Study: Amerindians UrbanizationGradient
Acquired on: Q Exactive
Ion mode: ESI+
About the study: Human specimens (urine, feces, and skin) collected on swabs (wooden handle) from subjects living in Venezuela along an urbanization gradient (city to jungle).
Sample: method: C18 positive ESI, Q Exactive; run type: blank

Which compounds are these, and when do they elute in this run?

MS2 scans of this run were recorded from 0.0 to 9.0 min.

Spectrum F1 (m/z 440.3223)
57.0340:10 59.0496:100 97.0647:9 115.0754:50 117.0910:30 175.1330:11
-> C21H46NO8+; most likely C21H42O8 as [M+NH4]+. No structure assigned. Class: Organooxygen compounds. tR 218 s.
Ranked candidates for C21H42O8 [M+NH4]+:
CC(O)COC(C)COC(C)COC(C)COC(C)COC(C)COCC1CO1 (in silico): 0.10
CC(=O)COC(C)COC(C)COC(C)COC(C)COC(C)COC(C)CO (in silico): 0.03
something else: 0.87
Peak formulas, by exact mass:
m/z 57.0340 C3H5O+
m/z 59.0496 C3H7O+
m/z 97.0647 C6H9O+
m/z 115.0754 C6H11O2+
m/z 117.0910 C6H13O2+
m/z 175.1330 C9H19O3+

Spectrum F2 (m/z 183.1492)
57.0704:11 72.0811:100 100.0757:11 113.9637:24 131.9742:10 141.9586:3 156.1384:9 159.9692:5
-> Ion formula C10H19N2O+; adduct and structure open. tR 174 s.
Peak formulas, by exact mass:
m/z 57.0704 C4H9+
m/z 72.0811 C4H10N+
m/z 100.0757 C5H10NO+ (C5H9N lost)
m/z 156.1384 C9H18NO+ (HCN lost)

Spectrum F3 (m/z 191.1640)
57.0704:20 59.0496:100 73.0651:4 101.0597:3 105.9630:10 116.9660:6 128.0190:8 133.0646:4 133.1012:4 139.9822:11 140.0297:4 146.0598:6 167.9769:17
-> C10H23O3+; most likely C10H22O3 as [M+H]+. No structure assigned. Class: Organooxygen compounds. tR 205 s.
Ranked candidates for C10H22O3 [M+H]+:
1-(1-butoxypropan-2-yloxy)propan-2-ol, CCCCOCC(C)OCC(C)O: 0.21
3-(3-butoxypropoxy)propan-1-ol, CCCCOCCCOCCCO (in silico): 0.05
2-(2-butoxypropoxy)propan-1-ol, CCCCOC(C)COC(C)CO: 0.04
something else: 0.70
Peak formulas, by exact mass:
m/z 57.0704 C4H9+
m/z 59.0496 C3H7O+

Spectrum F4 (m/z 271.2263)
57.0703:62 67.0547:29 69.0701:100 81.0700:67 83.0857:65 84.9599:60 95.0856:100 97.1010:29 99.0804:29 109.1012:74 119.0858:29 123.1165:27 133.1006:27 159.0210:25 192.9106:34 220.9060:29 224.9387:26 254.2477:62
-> Ion formula C16H31O3+; adduct and structure open. tR 245 s.
Peak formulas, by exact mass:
m/z 57.0703 C4H9+
m/z 67.0547 C5H7+
m/z 69.0701 C5H9+
m/z 81.0700 C6H9+
m/z 83.0857 C6H11+
m/z 95.0856 C7H11+
m/z 97.1010 C7H13+
m/z 99.0804 C6H11O+
m/z 109.1012 C8H13+
m/z 119.0858 C9H11+
m/z 123.1165 C9H15+
m/z 133.1006 C10H13+

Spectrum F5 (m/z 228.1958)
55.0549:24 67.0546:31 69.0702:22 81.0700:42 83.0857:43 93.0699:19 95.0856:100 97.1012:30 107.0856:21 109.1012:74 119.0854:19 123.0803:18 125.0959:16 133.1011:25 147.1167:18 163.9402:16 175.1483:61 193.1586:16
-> Ion formula C13H26NO2+; adduct and structure open. Class: Fatty Acyls. tR 241 s.
Peak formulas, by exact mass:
m/z 55.0549 C4H7+
m/z 67.0546 C5H7+
m/z 69.0702 C5H9+
m/z 81.0700 C6H9+
m/z 83.0857 C6H11+
m/z 93.0699 C7H9+
m/z 95.0856 C7H11+
m/z 97.1012 C7H13+
m/z 107.0856 C8H11+
m/z 109.1012 C8H13+
m/z 119.0854 C9H11+
m/z 123.0803 C8H11O+
m/z 125.0959 C8H13O+
m/z 133.1011 C10H13+ (C3H13NO2 lost)
m/z 147.1167 C11H15+ (C2H11NO2 lost)
m/z 175.1483 C13H19+ (2 H2O + NH3 lost)
m/z 193.1586 C13H21O+ (H2O + NH3 lost)

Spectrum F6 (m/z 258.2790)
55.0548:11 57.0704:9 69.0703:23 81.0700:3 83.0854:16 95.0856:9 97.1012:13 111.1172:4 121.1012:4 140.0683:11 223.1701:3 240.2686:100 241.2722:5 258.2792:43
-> C16H36NO+; most likely C16H35NO as [M+H]+. No structure assigned. tR 247 s.
Ranked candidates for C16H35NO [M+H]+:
1-aminohexadecan-2-ol, CCCCCCCCCCCCCCC(O)CN: 0.22
CCCCCCCCCCCCC(O)CCCN (in silico): 0.03
something else: 0.75
Peak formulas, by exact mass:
m/z 55.0548 C4H7+
m/z 57.0704 C4H9+
m/z 69.0703 C5H9+
m/z 83.0854 C6H11+
m/z 95.0856 C7H11+
m/z 97.1012 C7H13+
m/z 240.2686 C16H34N+ (H2O lost)
m/z 258.2792 precursor

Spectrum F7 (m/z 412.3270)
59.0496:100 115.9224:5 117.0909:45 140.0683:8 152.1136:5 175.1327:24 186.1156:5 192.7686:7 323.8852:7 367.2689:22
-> C20H46NO7+; most likely C20H42O7 as [M+NH4]+. No structure assigned. Class: Organooxygen compounds. tR 191 s.
Ranked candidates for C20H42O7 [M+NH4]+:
CCOC(C)COC(C)COC(C)COC(C)COC(C)COC(C)CO: 0.46
CCOCC(C)OCC(C)OCC(C)OCC(C)OCC(C)OCC(C)O: 0.27
something else: 0.27
Peak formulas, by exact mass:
m/z 59.0496 C3H7O+
m/z 117.0909 C6H13O2+
m/z 175.1327 C9H19O3+
m/z 367.2689 C18H39O7+ (C2H7N lost)

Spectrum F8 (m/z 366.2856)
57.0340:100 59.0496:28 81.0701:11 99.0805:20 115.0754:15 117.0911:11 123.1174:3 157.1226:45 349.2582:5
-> C18H40NO6+; most likely C18H36O6 as [M+NH4]+. No structure assigned. tR 248 s.
Ranked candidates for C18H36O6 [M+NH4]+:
C=CCOCC(C)OCC(C)OCC(C)OCC(C)OCC(C)O: 0.38
C=CCOC(C)COC(C)COC(C)COC(C)COC(C)CO: 0.17
CC1COC(C)COC(C)COC(C)COC(C)COC(C)CO1: 0.16
something else: 0.29
Peak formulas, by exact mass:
m/z 57.0340 C3H5O+
m/z 59.0496 C3H7O+
m/z 81.0701 C6H9+
m/z 99.0805 C6H11O+
m/z 115.0754 C6H11O2+
m/z 117.0911 C6H13O2+
m/z 157.1226 C9H17O2+
m/z 349.2582 C18H37O6+ (NH3 lost)

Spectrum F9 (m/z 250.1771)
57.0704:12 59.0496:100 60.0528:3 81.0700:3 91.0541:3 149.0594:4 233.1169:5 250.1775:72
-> Ion formula C13H25NNaO2+; adduct and structure open. Another ion of the same compound would help confirm this. tR 241 s.
Peak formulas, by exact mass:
m/z 57.0704 C4H9+
m/z 59.0496 C3H7O+
m/z 250.1775 precursor

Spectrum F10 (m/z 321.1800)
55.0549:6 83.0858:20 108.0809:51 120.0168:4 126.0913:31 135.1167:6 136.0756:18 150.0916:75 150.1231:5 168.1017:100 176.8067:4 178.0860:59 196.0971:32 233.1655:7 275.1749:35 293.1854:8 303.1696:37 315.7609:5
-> C17H25N2O4+; most likely C17H24N2O4 as [M+H]+. No structure assigned. tR 185 s.
Peak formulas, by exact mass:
m/z 55.0549 C4H7+
m/z 83.0858 C6H11+
m/z 108.0809 C7H10N+
m/z 126.0913 C7H12NO+
m/z 135.1167 C10H15+
m/z 136.0756 C8H10NO+
m/z 150.0916 C9H12NO+
m/z 168.1017 C9H14NO2+
m/z 178.0860 C10H12NO2+
m/z 196.0971 C10H14NO3+
m/z 233.1655 C14H21N2O+ (C3H4O3 lost)
m/z 275.1749 C16H23N2O2+ (CH2O2 lost)
m/z 293.1854 C16H25N2O3+ (CO lost)
m/z 303.1696 C17H23N2O3+ (H2O lost)

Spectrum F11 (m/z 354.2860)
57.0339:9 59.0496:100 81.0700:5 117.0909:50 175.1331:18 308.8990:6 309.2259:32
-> C17H40NO6+; most likely C17H36O6 as [M+NH4]+. No structure assigned. Class: Organooxygen compounds. tR 168 s.
Ranked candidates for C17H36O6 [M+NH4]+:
CCOCC(C)OCC(C)OCC(C)OCC(C)OCC(C)O: 0.46
CCOC(C)COC(C)COC(C)COC(C)COC(C)CO: 0.29
something else: 0.25
Peak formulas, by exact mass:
m/z 57.0339 C3H5O+
m/z 59.0496 C3H7O+
m/z 81.0700 C6H9+
m/z 117.0909 C6H13O2+
m/z 175.1331 C9H19O3+
m/z 309.2259 C15H33O6+ (C2H7N lost)

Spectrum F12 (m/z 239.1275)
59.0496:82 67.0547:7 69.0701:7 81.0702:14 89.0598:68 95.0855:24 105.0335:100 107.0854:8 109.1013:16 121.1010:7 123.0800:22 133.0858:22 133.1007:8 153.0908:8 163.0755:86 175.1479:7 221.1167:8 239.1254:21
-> C13H19O4+; most likely C13H18O4 as [M+H]+. No structure assigned. Class: Benzene and substituted derivatives. tR 225 s.
Peak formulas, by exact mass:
m/z 59.0496 C3H7O+
m/z 67.0547 C5H7+
m/z 69.0701 C5H9+
m/z 81.0702 C6H9+
m/z 89.0598 C4H9O2+
m/z 95.0855 C7H11+
m/z 105.0335 C7H5O+
m/z 107.0854 C8H11+
m/z 109.1013 C8H13+
m/z 121.1010 C9H13+
m/z 123.0800 C8H11O+
m/z 133.0858 C6H13O3+
m/z 133.1007 C10H13+
m/z 153.0908 C9H13O2+ (C4H6O2 lost)
m/z 163.0755 C10H11O2+ (C3H8O2 lost)
m/z 221.1167 C13H17O3+ (H2O lost)
m/z 239.1254 precursor

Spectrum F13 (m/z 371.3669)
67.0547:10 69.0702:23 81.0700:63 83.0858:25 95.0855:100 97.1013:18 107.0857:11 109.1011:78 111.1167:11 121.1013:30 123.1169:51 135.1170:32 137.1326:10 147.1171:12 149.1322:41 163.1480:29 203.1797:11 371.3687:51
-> Ion formula C27H47+; adduct and structure open. Class: Steroids and steroid derivatives. tR 251 s.
Peak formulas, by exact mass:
m/z 67.0547 C5H7+
m/z 69.0702 C5H9+
m/z 81.0700 C6H9+
m/z 83.0858 C6H11+
m/z 95.0855 C7H11+
m/z 97.1013 C7H13+
m/z 107.0857 C8H11+
m/z 109.1011 C8H13+
m/z 111.1167 C8H15+
m/z 121.1013 C9H13+
m/z 123.1169 C9H15+
m/z 135.1170 C10H15+
m/z 137.1326 C10H17+
m/z 147.1171 C11H15+
m/z 149.1322 C11H17+
m/z 163.1480 C12H19+
m/z 203.1797 C15H23+
m/z 371.3687 precursor

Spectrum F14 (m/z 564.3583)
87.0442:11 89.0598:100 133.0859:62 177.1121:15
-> Putatively dodecaethylene glycol (C24H50O13, [M+NH4]+): OCCOCCOCCOCCOCCOCCOCCOCCOCCOCCOCCOCCO. tR 143 s.
Peak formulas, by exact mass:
m/z 87.0442 C4H7O2+
m/z 89.0598 C4H9O2+ (*CCOCCO)
m/z 133.0859 C6H13O3+ (*CCOCCOCCO)
m/z 177.1121 C8H17O4+ (*CCOCCOCCOCCO)

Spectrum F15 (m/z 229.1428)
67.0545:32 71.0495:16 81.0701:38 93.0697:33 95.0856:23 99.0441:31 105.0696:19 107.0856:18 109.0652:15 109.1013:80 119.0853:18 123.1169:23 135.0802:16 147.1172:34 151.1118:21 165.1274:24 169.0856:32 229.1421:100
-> C12H21O4+; most likely C12H20O4 as [M+H]+. No structure assigned. tR 179 s.
Ranked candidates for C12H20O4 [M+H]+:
3-(5,6-dihydroxyheptyl)-4-methyl-2H-furan-5-one, CC1=C(CCCCC(O)C(C)O)COC1=O: 0.16
CC=CC(O)CC1OC(=O)C(C)C(O)C1C: 0.05
CC1CCCCCC(O)C(O)C=CC(=O)O1: 0.05
10-hydroxy-12-methyloxacyclododecane-2,5-dione, CC1CC(O)CCCCC(=O)CCC(=O)O1: 0.04
something else: 0.70
Peak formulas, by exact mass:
m/z 67.0545 C5H7+
m/z 71.0495 C4H7O+
m/z 81.0701 C6H9+
m/z 93.0697 C7H9+
m/z 95.0856 C7H11+
m/z 99.0441 C5H7O2+
m/z 105.0696 C8H9+
m/z 107.0856 C8H11+
m/z 109.0652 C7H9O+
m/z 109.1013 C8H13+
m/z 119.0853 C9H11+
m/z 123.1169 C9H15+
m/z 135.0802 C9H11O+ (C3H10O3 lost)
m/z 147.1172 C11H15+ (CH6O4 lost)
m/z 151.1118 C10H15O+ (C2H6O3 lost)
m/z 165.1274 C11H17O+ (CH2O2 + H2O lost)
m/z 169.0856 C9H13O3+ (C3H8O lost)
m/z 229.1421 precursor

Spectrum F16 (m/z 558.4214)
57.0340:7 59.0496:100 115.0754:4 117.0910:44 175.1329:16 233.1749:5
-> C27H56O10, seen as [M+NH4]+; assigned to PPG (9), CC(O)COC(C)COC(C)COC(C)COC(C)COC(C)COC(C)COC(C)COC(C)CO. Class: Organooxygen compounds. tR 247 s.
Ranked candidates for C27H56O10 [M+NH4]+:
PPG (9), CC(O)COC(C)COC(C)COC(C)COC(C)COC(C)COC(C)COC(C)COC(C)CO: 0.97
something else: 0.03
Peak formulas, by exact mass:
m/z 57.0340 C3H5O+
m/z 59.0496 C3H7O+
m/z 117.0910 C6H13O2+
m/z 175.1329 C9H19O3+
m/z 233.1749 C12H25O4+
